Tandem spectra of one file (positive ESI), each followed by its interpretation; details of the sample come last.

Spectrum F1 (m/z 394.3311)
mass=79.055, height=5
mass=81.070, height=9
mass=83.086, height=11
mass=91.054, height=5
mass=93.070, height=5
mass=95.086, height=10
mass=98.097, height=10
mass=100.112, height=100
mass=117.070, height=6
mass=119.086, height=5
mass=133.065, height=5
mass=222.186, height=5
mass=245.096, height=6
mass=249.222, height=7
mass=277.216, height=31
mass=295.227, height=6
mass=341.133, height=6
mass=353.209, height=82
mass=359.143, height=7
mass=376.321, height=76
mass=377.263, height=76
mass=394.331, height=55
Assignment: C24H44NO3+; most likely C24H43NO3 as [M+H]+. No structure assigned. RT 5.3 min.
Peaks:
  m/z 394.331 C24H44NO3+ (precursor)
  m/z 376.321 C24H42NO2+ (loss of H2O)
  m/z 295.227 C18H31O3+ (loss of C6H13N)
  m/z 277.216 C18H29O2+
  m/z 249.222 C17H29O+
  m/z 222.186 C14H24NO+
  m/z 133.065 C9H9O+
  m/z 119.086 C9H11+
  m/z 117.070 C9H9+
  m/z 100.112 C6H14N+
  m/z 98.097 C6H12N+
  m/z 95.086 C7H11+
  m/z 93.070 C7H9+
  m/z 91.054 C7H7+
  m/z 83.086 C6H11+
  m/z 81.070 C6H9+
  m/z 79.055 C6H7+

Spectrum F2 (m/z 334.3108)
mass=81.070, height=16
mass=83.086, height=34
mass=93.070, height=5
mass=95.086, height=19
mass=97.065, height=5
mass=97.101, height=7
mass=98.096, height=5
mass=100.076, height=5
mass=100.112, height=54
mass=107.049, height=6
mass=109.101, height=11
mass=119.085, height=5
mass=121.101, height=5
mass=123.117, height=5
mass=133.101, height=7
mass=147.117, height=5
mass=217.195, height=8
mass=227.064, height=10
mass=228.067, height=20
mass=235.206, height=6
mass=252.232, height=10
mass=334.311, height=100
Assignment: Ion formula C22H40NO+; adduct and structure open. RT 5.3 min.
Peaks:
  m/z 334.311 C22H40NO+ (precursor)
  m/z 252.232 C16H30NO+ (loss of C6H10)
  m/z 235.206 C16H27O+ (loss of C6H13N)
  m/z 217.195 C16H25+
  m/z 147.117 C11H15+
  m/z 133.101 C10H13+
  m/z 123.117 C9H15+
  m/z 121.101 C9H13+
  m/z 119.085 C9H11+
  m/z 109.101 C8H13+
  m/z 107.049 C7H7O+
  m/z 100.112 C6H14N+
  m/z 100.076 C5H10NO+
  m/z 98.096 C6H12N+
  m/z 97.101 C7H13+
  m/z 97.065 C6H9O+
  m/z 95.086 C7H11+
  m/z 93.070 C7H9+
  m/z 83.086 C6H11+
  m/z 81.070 C6H9+

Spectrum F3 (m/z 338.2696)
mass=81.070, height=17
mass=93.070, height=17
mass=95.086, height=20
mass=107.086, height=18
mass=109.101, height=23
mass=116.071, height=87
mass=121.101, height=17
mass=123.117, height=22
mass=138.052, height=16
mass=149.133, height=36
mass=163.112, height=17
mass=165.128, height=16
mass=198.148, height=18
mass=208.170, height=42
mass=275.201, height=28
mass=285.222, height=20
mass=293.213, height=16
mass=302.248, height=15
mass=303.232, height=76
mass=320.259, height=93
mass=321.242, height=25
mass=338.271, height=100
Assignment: Ion formula C20H36NO3+; adduct and structure open. RT 5.2 min.
Peaks:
  m/z 338.271 C20H36NO3+ (precursor)
  m/z 321.242 C20H33O3+ (loss of NH3)
  m/z 320.259 C20H34NO2+ (loss of H2O)
  m/z 303.232 C20H31O2+ (loss of H2O + NH3)
  m/z 302.248 C20H32NO+ (loss of 2 H2O)
  m/z 293.213 C18H29O3+ (loss of C2H7N)
  m/z 285.222 C20H29O+ (loss of 2 H2O + NH3)
  m/z 275.201 C18H27O2+ (loss of C2H9NO)
  m/z 208.170 C13H22NO+
  m/z 198.148 C11H20NO2+
  m/z 165.128 C11H17O+
  m/z 163.112 C11H15O+
  m/z 149.133 C11H17+
  m/z 123.117 C9H15+
  m/z 121.101 C9H13+
  m/z 116.071 C5H10NO2+
  m/z 109.101 C8H13+
  m/z 107.086 C8H11+
  m/z 95.086 C7H11+
  m/z 93.070 C7H9+
  m/z 81.070 C6H9+

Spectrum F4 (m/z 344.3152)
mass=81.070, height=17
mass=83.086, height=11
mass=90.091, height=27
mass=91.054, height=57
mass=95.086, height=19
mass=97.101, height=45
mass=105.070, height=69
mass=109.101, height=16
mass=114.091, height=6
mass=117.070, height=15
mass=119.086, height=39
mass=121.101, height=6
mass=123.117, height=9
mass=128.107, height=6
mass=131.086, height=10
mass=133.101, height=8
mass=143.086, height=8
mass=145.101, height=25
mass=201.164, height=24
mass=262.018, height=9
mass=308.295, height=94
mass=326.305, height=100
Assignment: C20H42NO3+; most likely C20H41NO3 as [M+H]+. No structure assigned. RT 5.1 min.
Peaks:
  m/z 326.305 C20H40NO2+ (loss of H2O)
  m/z 308.295 C20H38NO+ (loss of 2 H2O)
  m/z 145.101 C11H13+
  m/z 133.101 C10H13+
  m/z 131.086 C10H11+
  m/z 128.107 C7H14NO+
  m/z 123.117 C9H15+
  m/z 121.101 C9H13+
  m/z 119.086 C9H11+
  m/z 117.070 C9H9+
  m/z 114.091 C6H12NO+
  m/z 109.101 C8H13+
  m/z 105.070 C8H9+
  m/z 97.101 C7H13+
  m/z 95.086 C7H11+
  m/z 91.054 C7H7+
  m/z 90.091 C4H12NO+
  m/z 83.086 C6H11+
  m/z 81.070 C6H9+

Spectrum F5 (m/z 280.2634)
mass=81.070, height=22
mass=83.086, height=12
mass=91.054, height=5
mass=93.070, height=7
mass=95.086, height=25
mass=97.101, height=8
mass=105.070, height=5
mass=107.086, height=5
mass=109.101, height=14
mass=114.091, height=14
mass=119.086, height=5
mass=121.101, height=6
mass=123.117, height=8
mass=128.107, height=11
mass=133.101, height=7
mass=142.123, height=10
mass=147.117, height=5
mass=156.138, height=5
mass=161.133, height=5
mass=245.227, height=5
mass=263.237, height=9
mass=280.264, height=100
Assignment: Ion formula C18H34NO+; adduct and structure open. RT 5.1 min.
Peaks:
  m/z 280.264 C18H34NO+ (precursor)
  m/z 263.237 C18H31O+ (loss of NH3)
  m/z 245.227 C18H29+ (loss of H2O + NH3)
  m/z 156.138 C9H18NO+
  m/z 147.117 C11H15+
  m/z 142.123 C8H16NO+
  m/z 133.101 C10H13+
  m/z 128.107 C7H14NO+
  m/z 123.117 C9H15+
  m/z 121.101 C9H13+
  m/z 119.086 C9H11+
  m/z 114.091 C6H12NO+
  m/z 109.101 C8H13+
  m/z 107.086 C8H11+
  m/z 105.070 C8H9+
  m/z 97.101 C7H13+
  m/z 95.086 C7H11+
  m/z 93.070 C7H9+
  m/z 91.054 C7H7+
  m/z 83.086 C6H11+
  m/z 81.070 C6H9+

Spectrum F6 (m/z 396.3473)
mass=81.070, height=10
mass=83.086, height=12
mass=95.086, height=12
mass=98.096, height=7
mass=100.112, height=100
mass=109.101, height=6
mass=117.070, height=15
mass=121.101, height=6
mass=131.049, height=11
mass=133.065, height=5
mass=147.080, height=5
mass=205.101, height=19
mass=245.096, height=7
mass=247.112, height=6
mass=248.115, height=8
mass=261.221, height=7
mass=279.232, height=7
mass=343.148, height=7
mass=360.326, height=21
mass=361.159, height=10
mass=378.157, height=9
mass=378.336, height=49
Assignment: C24H46NO3+; most likely C24H45NO3 as [M+H]+. No structure assigned. RT 5.2 min.
Peaks:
  m/z 378.336 C24H44NO2+ (loss of H2O)
  m/z 360.326 C24H42NO+ (loss of 2 H2O)
  m/z 279.232 C18H31O2+
  m/z 147.080 C10H11O+
  m/z 133.065 C9H9O+
  m/z 131.049 C9H7O+
  m/z 121.101 C9H13+
  m/z 117.070 C9H9+
  m/z 109.101 C8H13+
  m/z 100.112 C6H14N+
  m/z 98.096 C6H12N+
  m/z 95.086 C7H11+
  m/z 83.086 C6H11+
  m/z 81.070 C6H9+

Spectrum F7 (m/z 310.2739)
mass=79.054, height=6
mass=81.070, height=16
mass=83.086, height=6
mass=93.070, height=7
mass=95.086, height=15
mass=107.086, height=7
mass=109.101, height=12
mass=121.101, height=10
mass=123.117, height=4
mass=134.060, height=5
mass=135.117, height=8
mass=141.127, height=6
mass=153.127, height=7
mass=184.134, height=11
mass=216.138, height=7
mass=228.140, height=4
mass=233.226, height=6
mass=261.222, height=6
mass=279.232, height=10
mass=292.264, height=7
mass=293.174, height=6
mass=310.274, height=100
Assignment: Ion formula C19H36NO2+; adduct and structure open. RT 5.3 min.
Peaks:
  m/z 310.274 C19H36NO2+ (precursor)
  m/z 292.264 C19H34NO+ (loss of H2O)
  m/z 279.232 C18H31O2+ (loss of CH5N)
  m/z 261.222 C18H29O+ (loss of CH7NO)
  m/z 233.226 C17H29+ (loss of C2H7NO2)
  m/z 184.134 C10H18NO2+
  m/z 153.127 C10H17O+
  m/z 141.127 C9H17O+
  m/z 135.117 C10H15+
  m/z 123.117 C9H15+
  m/z 121.101 C9H13+
  m/z 109.101 C8H13+
  m/z 107.086 C8H11+
  m/z 95.086 C7H11+
  m/z 93.070 C7H9+
  m/z 83.086 C6H11+
  m/z 81.070 C6H9+
  m/z 79.054 C6H7+

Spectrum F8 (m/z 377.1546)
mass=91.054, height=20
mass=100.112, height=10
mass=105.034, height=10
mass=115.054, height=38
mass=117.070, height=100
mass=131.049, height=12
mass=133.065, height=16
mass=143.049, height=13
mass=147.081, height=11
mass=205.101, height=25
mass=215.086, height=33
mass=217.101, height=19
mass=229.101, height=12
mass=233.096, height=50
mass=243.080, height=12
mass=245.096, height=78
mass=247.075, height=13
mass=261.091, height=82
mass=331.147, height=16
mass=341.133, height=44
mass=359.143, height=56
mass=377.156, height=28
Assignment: Ion formula C27H21O2+; adduct and structure open. RT 5.2 min.
Peaks:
  m/z 377.156 C27H21O2+ (precursor)
  m/z 359.143 C27H19O+ (loss of H2O)
  m/z 341.133 C27H17+ (loss of 2 H2O)
  m/z 331.147 C26H19+ (loss of CH2O2)
  m/z 261.091 C18H13O2+
  m/z 247.075 C17H11O2+
  m/z 245.096 C18H13O+
  m/z 243.080 C18H11O+
  m/z 233.096 C17H13O+
  m/z 229.101 C18H13+
  m/z 217.101 C17H13+
  m/z 215.086 C17H11+
  m/z 205.101 C16H13+
  m/z 147.081 C10H11O+
  m/z 143.049 C10H7O+
  m/z 133.065 C9H9O+
  m/z 131.049 C9H7O+
  m/z 117.070 C9H9+
  m/z 115.054 C9H7+
  m/z 105.034 C7H5O+
  m/z 91.054 C7H7+

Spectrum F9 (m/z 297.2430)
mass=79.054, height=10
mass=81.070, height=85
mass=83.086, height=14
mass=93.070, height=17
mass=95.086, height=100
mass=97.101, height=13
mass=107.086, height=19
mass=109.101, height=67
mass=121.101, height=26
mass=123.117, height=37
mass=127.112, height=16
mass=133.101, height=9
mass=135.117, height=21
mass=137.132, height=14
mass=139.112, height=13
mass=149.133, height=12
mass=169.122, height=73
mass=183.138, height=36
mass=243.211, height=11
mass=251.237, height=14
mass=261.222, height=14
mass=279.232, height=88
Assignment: Ion formula C18H33O3+; adduct and structure open. RT 5.4 min.
Peaks:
  m/z 279.232 C18H31O2+ (loss of H2O)
  m/z 261.222 C18H29O+ (loss of 2 H2O)
  m/z 251.237 C17H31O+ (loss of CH2O2)
  m/z 243.211 C18H27+ (loss of 3 H2O)
  m/z 183.138 C11H19O2+
  m/z 169.122 C10H17O2+
  m/z 149.133 C11H17+
  m/z 139.112 C9H15O+
  m/z 137.132 C10H17+
  m/z 135.117 C10H15+
  m/z 133.101 C10H13+
  m/z 127.112 C8H15O+
  m/z 123.117 C9H15+
  m/z 121.101 C9H13+
  m/z 109.101 C8H13+
  m/z 107.086 C8H11+
  m/z 97.101 C7H13+
  m/z 95.086 C7H11+
  m/z 93.070 C7H9+
  m/z 83.086 C6H11+
  m/z 81.070 C6H9+
  m/z 79.054 C6H7+

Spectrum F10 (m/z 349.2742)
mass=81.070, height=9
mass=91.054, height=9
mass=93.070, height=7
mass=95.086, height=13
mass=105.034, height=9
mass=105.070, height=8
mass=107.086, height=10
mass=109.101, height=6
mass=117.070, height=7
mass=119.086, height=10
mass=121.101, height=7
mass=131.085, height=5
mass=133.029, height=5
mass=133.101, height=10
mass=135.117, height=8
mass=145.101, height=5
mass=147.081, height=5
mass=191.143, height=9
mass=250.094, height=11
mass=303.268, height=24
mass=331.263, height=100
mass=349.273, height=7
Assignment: Ion formula C22H37O3+; adduct and structure open. RT 5.1 min.
Peaks:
  m/z 349.273 C22H37O3+ (precursor)
  m/z 331.263 C22H35O2+ (loss of H2O)
  m/z 303.268 C21H35O+ (loss of CH2O2)
  m/z 191.143 C13H19O+
  m/z 147.081 C10H11O+
  m/z 145.101 C11H13+
  m/z 135.117 C10H15+
  m/z 133.101 C10H13+
  m/z 133.029 C8H5O2+
  m/z 131.085 C10H11+
  m/z 121.101 C9H13+
  m/z 119.086 C9H11+
  m/z 117.070 C9H9+
  m/z 109.101 C8H13+
  m/z 107.086 C8H11+
  m/z 105.070 C8H9+
  m/z 105.034 C7H5O+
  m/z 95.086 C7H11+
  m/z 93.070 C7H9+
  m/z 91.054 C7H7+
  m/z 81.070 C6H9+

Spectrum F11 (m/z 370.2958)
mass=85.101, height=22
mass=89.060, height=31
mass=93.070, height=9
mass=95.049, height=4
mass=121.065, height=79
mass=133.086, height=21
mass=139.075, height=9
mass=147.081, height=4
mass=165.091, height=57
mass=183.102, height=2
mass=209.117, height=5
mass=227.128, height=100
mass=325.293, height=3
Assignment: C21H40NO4+; most likely C21H36O4 as [M+NH4]+. No structure assigned. Likely class: Phenol ethers. RT 5.4 min.
Chance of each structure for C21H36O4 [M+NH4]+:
  CCCCCCC(C)(C)c1ccc(OCCOCCOCCO)cc1: 0.29
  other: 0.71
Peaks:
  m/z 227.128 C12H19O4+
  m/z 165.091 C10H13O2+
  m/z 147.081 C10H11O+
  m/z 139.075 C8H11O2+
  m/z 121.065 C8H9O+
  m/z 93.070 C7H9+
  m/z 85.101 C6H13+

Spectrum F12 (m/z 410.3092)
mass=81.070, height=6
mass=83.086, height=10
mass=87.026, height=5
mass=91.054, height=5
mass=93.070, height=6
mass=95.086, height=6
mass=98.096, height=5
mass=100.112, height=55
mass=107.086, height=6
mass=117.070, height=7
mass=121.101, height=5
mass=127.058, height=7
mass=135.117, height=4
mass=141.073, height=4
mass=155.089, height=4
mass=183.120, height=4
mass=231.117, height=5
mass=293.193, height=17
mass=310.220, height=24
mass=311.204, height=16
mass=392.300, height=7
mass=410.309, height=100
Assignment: Ion C24H44NO2S+; neutral C24H43NO2S, RDBE 4; structure open. RT 5.2 min.
Peaks:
  m/z 410.309 C24H44NO2S+ (precursor)
  m/z 392.300 C24H42NOS+ (loss of H2O)
  m/z 311.204 C18H31O2S+ (loss of C6H13N)
  m/z 310.220 C18H32NOS+
  m/z 293.193 C18H29OS+
  m/z 183.120 C11H19S+
  m/z 155.089 C9H15S+
  m/z 141.073 C8H13S+
  m/z 135.117 C10H15+
  m/z 127.058 C7H11S+
  m/z 121.101 C9H13+
  m/z 117.070 C9H9+
  m/z 107.086 C8H11+
  m/z 100.112 C6H14N+
  m/z 98.096 C6H12N+
  m/z 95.086 C7H11+
  m/z 93.070 C7H9+
  m/z 91.054 C7H7+
  m/z 87.026 C4H7S+
  m/z 83.086 C6H11+
  m/z 81.070 C6H9+

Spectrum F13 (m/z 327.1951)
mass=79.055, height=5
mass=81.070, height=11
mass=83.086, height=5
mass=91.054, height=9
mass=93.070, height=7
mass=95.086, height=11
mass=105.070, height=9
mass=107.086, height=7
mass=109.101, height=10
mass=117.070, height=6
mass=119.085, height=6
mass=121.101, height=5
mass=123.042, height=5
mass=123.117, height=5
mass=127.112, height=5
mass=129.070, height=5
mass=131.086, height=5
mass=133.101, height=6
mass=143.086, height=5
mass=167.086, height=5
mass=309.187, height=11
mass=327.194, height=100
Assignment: Best ion formula, uncertain: C21H27O3+. RT 5.1 min.
Chance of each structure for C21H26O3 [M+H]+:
  C#CCC12CCC(=O)C3OC31CCC1C3CCC(=O)C3(C)CCC12: 0.06
  C#CCC12CCC(=O)C(=O)C1CCC1C3CCC(=O)C3(C)CCC12: 0.05
  CC(C=CC1=C(C)CCCC1(C)C)=CC=C1C(=O)OC(=O)C=C1C: 0.04
  other: 0.85
Peaks:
  m/z 327.194 C21H27O3+ (precursor)
  m/z 309.187 C21H25O2+ (loss of H2O)
  m/z 167.086 C13H11+
  m/z 143.086 C11H11+
  m/z 133.101 C10H13+
  m/z 131.086 C10H11+
  m/z 129.070 C10H9+
  m/z 127.112 C8H15O+
  m/z 123.117 C9H15+
  m/z 121.101 C9H13+
  m/z 119.085 C9H11+
  m/z 117.070 C9H9+
  m/z 109.101 C8H13+
  m/z 107.086 C8H11+
  m/z 105.070 C8H9+
  m/z 95.086 C7H11+
  m/z 93.070 C7H9+
  m/z 91.054 C7H7+
  m/z 83.086 C6H11+
  m/z 81.070 C6H9+
  m/z 79.055 C6H7+

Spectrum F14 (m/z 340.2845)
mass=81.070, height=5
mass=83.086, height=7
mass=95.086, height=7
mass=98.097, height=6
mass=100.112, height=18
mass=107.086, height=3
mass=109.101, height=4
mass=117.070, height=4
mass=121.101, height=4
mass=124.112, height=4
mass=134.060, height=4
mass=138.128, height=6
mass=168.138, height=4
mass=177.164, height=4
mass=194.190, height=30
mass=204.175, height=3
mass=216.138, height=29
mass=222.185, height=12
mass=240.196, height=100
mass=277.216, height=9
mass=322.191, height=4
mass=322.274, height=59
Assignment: C20H38NO3+; most likely C20H37NO3 as [M+H]+. No structure assigned. RT 5.1 min.
Peaks:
  m/z 322.274 C20H36NO2+ (loss of H2O)
  m/z 277.216 C18H29O2+ (loss of C2H9NO)
  m/z 240.196 C14H26NO2+
  m/z 222.185 C14H24NO+
  m/z 194.190 C13H24N+
  m/z 168.138 C10H18NO+
  m/z 138.128 C9H16N+
  m/z 121.101 C9H13+
  m/z 117.070 C9H9+
  m/z 100.112 C6H14N+
  m/z 98.097 C6H12N+
  m/z 95.086 C7H11+
  m/z 83.086 C6H11+
  m/z 81.070 C6H9+

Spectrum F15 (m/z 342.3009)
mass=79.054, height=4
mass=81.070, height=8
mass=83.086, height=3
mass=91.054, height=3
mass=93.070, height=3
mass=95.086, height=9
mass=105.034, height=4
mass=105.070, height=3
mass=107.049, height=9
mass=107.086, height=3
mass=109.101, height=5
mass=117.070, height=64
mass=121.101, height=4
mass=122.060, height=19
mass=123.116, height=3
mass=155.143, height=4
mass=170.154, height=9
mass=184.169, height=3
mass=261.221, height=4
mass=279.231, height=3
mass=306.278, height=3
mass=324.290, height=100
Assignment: C20H40NO3+; most likely C20H39NO3 as [M+H]+. No structure assigned. RT 5.2 min.
Peaks:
  m/z 324.290 C20H38NO2+ (loss of H2O)
  m/z 261.221 C18H29O+ (loss of C2H11NO2)
  m/z 170.154 C10H20NO+
  m/z 155.143 C10H19O+
  m/z 122.060 C7H8NO+
  m/z 121.101 C9H13+
  m/z 117.070 C9H9+
  m/z 109.101 C8H13+
  m/z 107.049 C7H7O+
  m/z 105.034 C7H5O+
  m/z 95.086 C7H11+
  m/z 81.070 C6H9+
  m/z 79.054 C6H7+

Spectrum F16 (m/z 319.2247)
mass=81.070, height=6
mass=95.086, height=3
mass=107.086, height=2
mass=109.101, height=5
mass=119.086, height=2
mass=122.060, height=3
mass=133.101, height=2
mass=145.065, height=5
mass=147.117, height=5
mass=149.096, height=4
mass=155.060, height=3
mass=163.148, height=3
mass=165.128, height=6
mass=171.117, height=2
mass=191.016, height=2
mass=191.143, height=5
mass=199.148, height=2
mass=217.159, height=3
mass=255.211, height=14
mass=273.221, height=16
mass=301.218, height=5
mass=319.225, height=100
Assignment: Ion formula C20H31O3+; adduct and structure open. Likely class: Prenol lipids. RT 5.2 min.
Peaks:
  m/z 319.225 C20H31O3+ (precursor)
  m/z 301.218 C20H29O2+ (loss of H2O)
  m/z 273.221 C19H29O+ (loss of CH2O2)
  m/z 255.211 C19H27+ (loss of CH2O2 + H2O)
  m/z 217.159 C15H21O+
  m/z 199.148 C15H19+
  m/z 191.143 C13H19O+
  m/z 171.117 C13H15+
  m/z 165.128 C11H17O+
  m/z 163.148 C12H19+
  m/z 149.096 C10H13O+
  m/z 147.117 C11H15+
  m/z 145.065 C10H9O+
  m/z 133.101 C10H13+
  m/z 119.086 C9H11+
  m/z 109.101 C8H13+
  m/z 107.086 C8H11+
  m/z 95.086 C7H11+
  m/z 81.070 C6H9+

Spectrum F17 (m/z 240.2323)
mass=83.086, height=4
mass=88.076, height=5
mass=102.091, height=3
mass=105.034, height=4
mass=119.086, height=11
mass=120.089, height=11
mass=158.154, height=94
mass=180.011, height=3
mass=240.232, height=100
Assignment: C15H30NO+; most likely C15H29NO as [M+H]+. No structure assigned. RT 5.2 min.
Chance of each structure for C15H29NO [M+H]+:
  N-cyclohexylnonanamide, CCCCCCCCC(=O)NC1CCCCC1 (in silico): 0.15
  other: 0.85
Peaks:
  m/z 240.232 C15H30NO+ (precursor)
  m/z 158.154 C9H20NO+ (loss of C6H10)
  m/z 119.086 C9H11+
  m/z 88.076 C4H10NO+

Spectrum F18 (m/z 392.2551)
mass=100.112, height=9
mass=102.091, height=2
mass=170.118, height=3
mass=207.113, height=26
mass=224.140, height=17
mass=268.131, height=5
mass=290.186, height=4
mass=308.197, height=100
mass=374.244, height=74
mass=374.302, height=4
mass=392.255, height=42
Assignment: C21H34N3O4+; most likely C21H33N3O4 as [M+H]+. No structure assigned. Likely class: Benzene and substituted derivatives. RT 5.1 min.
Chance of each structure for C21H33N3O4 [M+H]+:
  CC(C)(C)C(=O)Nc1cc(NC(=O)C(C)(C)C)c(O)c(NC(=O)C(C)(C)C)c1 (in silico): 0.04
  CC(C)CC(=O)Nc1cc(NC(=O)CC(C)C)c(O)c(NC(=O)CC(C)C)c1 (in silico): 0.04
  CCCCC(=O)Nc1cc(NC(=O)CCCC)c(O)c(NC(=O)CCCC)c1 (in silico): 0.03
  other: 0.89
Peaks:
  m/z 392.255 C21H34N3O4+ (precursor)
  m/z 374.244 C21H32N3O3+ (loss of H2O)
  m/z 308.197 C16H26N3O3+ (loss of C5H8O)
  m/z 290.186 C16H24N3O2+
  m/z 268.131 C12H18N3O4+
  m/z 224.140 C11H18N3O2+
  m/z 207.113 C11H15N2O2+
  m/z 100.112 C6H14N+

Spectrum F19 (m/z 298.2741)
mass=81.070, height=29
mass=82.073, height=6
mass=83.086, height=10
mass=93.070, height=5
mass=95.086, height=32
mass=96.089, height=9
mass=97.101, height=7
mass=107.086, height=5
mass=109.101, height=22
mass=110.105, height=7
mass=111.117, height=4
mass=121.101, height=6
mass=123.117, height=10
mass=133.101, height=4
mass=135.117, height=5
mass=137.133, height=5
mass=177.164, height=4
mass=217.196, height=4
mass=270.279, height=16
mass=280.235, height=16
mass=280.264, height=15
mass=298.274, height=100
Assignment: Ion formula C18H36NO2+; adduct and structure open. RT 5.4 min.
Peaks:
  m/z 298.274 C18H36NO2+ (precursor)
  m/z 280.264 C18H34NO+ (loss of H2O)
  m/z 270.279 C17H36NO+ (loss of CO)
  m/z 217.196 C16H25+ (loss of C2H11NO2)
  m/z 137.133 C10H17+
  m/z 135.117 C10H15+
  m/z 133.101 C10H13+
  m/z 123.117 C9H15+
  m/z 121.101 C9H13+
  m/z 111.117 C8H15+
  m/z 109.101 C8H13+
  m/z 107.086 C8H11+
  m/z 97.101 C7H13+
  m/z 95.086 C7H11+
  m/z 93.070 C7H9+
  m/z 83.086 C6H11+
  m/z 81.070 C6H9+

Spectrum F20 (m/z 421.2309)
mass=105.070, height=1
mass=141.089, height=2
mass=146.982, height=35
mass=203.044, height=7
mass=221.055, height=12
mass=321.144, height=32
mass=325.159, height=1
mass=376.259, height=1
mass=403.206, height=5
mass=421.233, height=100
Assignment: C18H39NaO7P+; most likely C18H39O7P as [M+Na]+. No structure assigned. Likely class: Organic phosphoric acids and derivatives. RT 5.3 min.
Chance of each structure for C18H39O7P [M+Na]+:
  Tri(butoxyethyl)phosphate, CCCCOCCOP(=O)(OCCOCCCC)OCCOCCCC: 0.17
  other: 0.83
Peaks:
  m/z 421.233 C18H39NaO7P+ (precursor)
  m/z 321.144 C12H27NaO6P+
  m/z 221.055 C6H15NaO5P+
  m/z 203.044 C6H13NaO4P+
  m/z 146.982 C2H5NaO4P+
  m/z 141.089 C6H14NaO2+
  m/z 105.070 C8H9+

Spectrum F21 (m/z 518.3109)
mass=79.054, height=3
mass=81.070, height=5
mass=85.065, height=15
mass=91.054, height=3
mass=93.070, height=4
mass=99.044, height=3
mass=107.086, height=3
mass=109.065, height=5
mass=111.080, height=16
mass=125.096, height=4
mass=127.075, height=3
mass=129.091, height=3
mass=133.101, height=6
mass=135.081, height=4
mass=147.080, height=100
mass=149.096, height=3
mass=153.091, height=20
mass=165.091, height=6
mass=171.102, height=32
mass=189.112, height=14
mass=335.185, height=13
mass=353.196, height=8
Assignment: C29H44NO7+; most likely C29H40O7 as [M+NH4]+. No structure assigned. RT 5.4 min.
Peaks:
  m/z 353.196 C19H29O6+
  m/z 335.185 C19H27O5+
  m/z 189.112 C9H17O4+
  m/z 171.102 C9H15O3+
  m/z 165.091 C10H13O2+
  m/z 153.091 C9H13O2+
  m/z 147.080 C10H11O+
  m/z 133.101 C10H13+
  m/z 125.096 C8H13O+
  m/z 111.080 C7H11O+
  m/z 109.065 C7H9O+
  m/z 85.065 C5H9O+
  m/z 81.070 C6H9+

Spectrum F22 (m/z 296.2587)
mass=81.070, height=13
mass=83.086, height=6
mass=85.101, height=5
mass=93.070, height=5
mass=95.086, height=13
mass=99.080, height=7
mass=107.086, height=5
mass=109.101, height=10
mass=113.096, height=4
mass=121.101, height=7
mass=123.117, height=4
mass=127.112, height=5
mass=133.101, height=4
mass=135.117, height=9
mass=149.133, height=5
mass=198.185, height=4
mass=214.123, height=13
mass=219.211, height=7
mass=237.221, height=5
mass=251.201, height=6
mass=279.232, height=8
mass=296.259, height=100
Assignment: Ion formula C18H34NO2+; adduct and structure open. RT 5.1 min.
Peaks:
  m/z 296.259 C18H34NO2+ (precursor)
  m/z 279.232 C18H31O2+ (loss of NH3)
  m/z 251.201 C16H27O2+ (loss of C2H7N)
  m/z 237.221 C16H29O+ (loss of C2H5NO)
  m/z 219.211 C16H27+ (loss of C2H7NO2)
  m/z 198.185 C12H24NO+ (loss of C6H10O)
  m/z 149.133 C11H17+
  m/z 135.117 C10H15+
  m/z 133.101 C10H13+
  m/z 127.112 C8H15O+
  m/z 123.117 C9H15+
  m/z 121.101 C9H13+
  m/z 113.096 C7H13O+
  m/z 109.101 C8H13+
  m/z 107.086 C8H11+
  m/z 99.080 C6H11O+
  m/z 95.086 C7H11+
  m/z 93.070 C7H9+
  m/z 85.101 C6H13+
  m/z 83.086 C6H11+
  m/z 81.070 C6H9+

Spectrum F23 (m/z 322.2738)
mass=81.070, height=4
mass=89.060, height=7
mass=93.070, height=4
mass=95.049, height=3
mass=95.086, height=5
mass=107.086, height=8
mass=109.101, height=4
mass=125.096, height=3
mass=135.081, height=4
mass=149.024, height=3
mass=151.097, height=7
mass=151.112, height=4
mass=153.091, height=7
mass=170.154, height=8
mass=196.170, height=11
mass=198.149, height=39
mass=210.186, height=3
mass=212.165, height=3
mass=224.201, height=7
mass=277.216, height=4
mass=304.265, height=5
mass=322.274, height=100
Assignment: Ion formula C20H36NO2+; adduct and structure open. RT 5.4 min.
Peaks:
  m/z 322.274 C20H36NO2+ (precursor)
  m/z 304.265 C20H34NO+ (loss of H2O)
  m/z 277.216 C18H29O2+ (loss of C2H7N)
  m/z 224.201 C14H26NO+ (loss of C6H10O)
  m/z 212.165 C12H22NO2+
  m/z 210.186 C13H24NO+
  m/z 198.149 C11H20NO2+
  m/z 196.170 C12H22NO+
  m/z 170.154 C10H20NO+
  m/z 153.091 C9H13O2+
  m/z 151.112 C10H15O+
  m/z 135.081 C9H11O+
  m/z 125.096 C8H13O+
  m/z 109.101 C8H13+
  m/z 107.086 C8H11+
  m/z 95.086 C7H11+
  m/z 95.049 C6H7O+
  m/z 93.070 C7H9+
  m/z 81.070 C6H9+

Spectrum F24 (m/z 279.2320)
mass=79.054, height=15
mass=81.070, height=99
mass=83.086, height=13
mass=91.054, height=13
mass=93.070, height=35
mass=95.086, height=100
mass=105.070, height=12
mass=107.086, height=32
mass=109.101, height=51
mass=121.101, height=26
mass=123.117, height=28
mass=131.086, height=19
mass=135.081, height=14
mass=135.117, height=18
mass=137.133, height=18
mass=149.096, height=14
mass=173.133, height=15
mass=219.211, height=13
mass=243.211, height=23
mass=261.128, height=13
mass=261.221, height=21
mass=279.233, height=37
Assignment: Ion formula C18H31O2+; adduct and structure open. Likely class: Fatty Acyls. RT 5.2 min.
Peaks:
  m/z 279.233 C18H31O2+ (precursor)
  m/z 261.221 C18H29O+ (loss of H2O)
  m/z 243.211 C18H27+ (loss of 2 H2O)
  m/z 219.211 C16H27+ (loss of C2H4O2)
  m/z 149.096 C10H13O+
  m/z 137.133 C10H17+
  m/z 135.117 C10H15+
  m/z 135.081 C9H11O+
  m/z 131.086 C10H11+
  m/z 123.117 C9H15+
  m/z 121.101 C9H13+
  m/z 109.101 C8H13+
  m/z 107.086 C8H11+
  m/z 105.070 C8H9+
  m/z 95.086 C7H11+
  m/z 93.070 C7H9+
  m/z 91.054 C7H7+
  m/z 83.086 C6H11+
  m/z 81.070 C6H9+
  m/z 79.054 C6H7+

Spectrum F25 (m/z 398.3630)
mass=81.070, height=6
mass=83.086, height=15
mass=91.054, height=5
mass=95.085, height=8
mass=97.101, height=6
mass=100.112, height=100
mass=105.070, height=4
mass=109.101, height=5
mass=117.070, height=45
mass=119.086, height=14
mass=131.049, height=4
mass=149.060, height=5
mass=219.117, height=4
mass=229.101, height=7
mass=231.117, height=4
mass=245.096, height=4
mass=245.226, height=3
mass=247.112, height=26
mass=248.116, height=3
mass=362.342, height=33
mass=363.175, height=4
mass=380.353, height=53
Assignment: C24H48NO3+; most likely C24H47NO3 as [M+H]+. No structure assigned. Likely class: Fatty Acyls. RT 5.4 min.
Peaks:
  m/z 380.353 C24H46NO2+ (loss of H2O)
  m/z 362.342 C24H44NO+ (loss of 2 H2O)
  m/z 119.086 C9H11+
  m/z 117.070 C9H9+
  m/z 109.101 C8H13+
  m/z 100.112 C6H14N+
  m/z 97.101 C7H13+
  m/z 95.085 C7H11+
  m/z 91.054 C7H7+
  m/z 83.086 C6H11+
  m/z 81.070 C6H9+

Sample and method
Organism or sample type: Marinobacter
Instrument: Q Exactive
Preparation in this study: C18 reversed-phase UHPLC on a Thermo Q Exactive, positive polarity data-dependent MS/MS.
Study design: Small molecules were examined in the inhibitory zone of Marinobacter cultures. Cultures appear to be grown with and without 3 mM iron, with A and B series replicates, and compared by LC-MS/MS.
Data set: Bacterial inhibitory zone exp 20190118
